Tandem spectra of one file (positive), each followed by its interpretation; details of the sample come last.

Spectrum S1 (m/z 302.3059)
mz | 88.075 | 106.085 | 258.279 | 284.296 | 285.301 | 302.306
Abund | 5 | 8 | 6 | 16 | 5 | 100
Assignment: Ion formula C18H40NO2+; adduct and structure open. Eluted at 384 s.
Fragment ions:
- 258.279 C16H36NO+ loss of C2H4O
- 284.296 C18H38NO+ loss of H2O
- 302.306 C18H40NO2+ precursor

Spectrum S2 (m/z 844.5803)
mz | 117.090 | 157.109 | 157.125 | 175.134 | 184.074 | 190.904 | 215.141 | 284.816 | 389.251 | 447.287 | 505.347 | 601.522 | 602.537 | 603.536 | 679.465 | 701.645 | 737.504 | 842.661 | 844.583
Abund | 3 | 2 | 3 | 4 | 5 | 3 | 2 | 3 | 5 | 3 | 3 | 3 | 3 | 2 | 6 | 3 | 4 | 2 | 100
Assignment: Precursor ion composition C49H83NO8P+; no structure assigned. Eluted at 629 s.
Fragment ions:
- 117.090 C6H13O2+
- 184.074 C5H15NO4P+
- 603.536 C39H71O4+
- 679.465 C39H68O7P+
- 844.583 C49H83NO8P+ precursor

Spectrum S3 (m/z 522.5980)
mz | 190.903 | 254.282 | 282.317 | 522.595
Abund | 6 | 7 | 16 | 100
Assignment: Ion formula C36H76N+; adduct and structure open. Eluted at 697 s.
Chance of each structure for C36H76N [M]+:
- didecyl(dioctyl)azanium, CCCCCCCCCC[N+](CCCCCCCC)(CCCCCCCC)CCCCCCCCCC: 10%
- didodecyl(dihexyl)azanium, CCCCCCCCCCCC[N+](CCCCCC)(CCCCCC)CCCCCCCCCCCC: 5%
- dibutyl-di(tetradecyl)azanium, CCCCCCCCCCCCCC[N+](CCCC)(CCCC)CCCCCCCCCCCCCC: 5%
- tetra(nonyl)azanium, CCCCCCCCC[N+](CCCCCCCCC)(CCCCCCCCC)CCCCCCCCC: 5%
- decyl-dodecyl-hexyl-octylazanium, CCCCCCCCCCCC[N+](CCCCCC)(CCCCCCCC)CCCCCCCCCC: 3%
- none of these: 72%
Fragment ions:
- 282.317 C19H40N+
- 522.595 C36H76N+ precursor

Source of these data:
Acquired on: maXis
Method: C18 RP-UHPLC positive maXis
Run type: blank
Project: GFOP - Food - Plate16 fruit/veg
MassIVE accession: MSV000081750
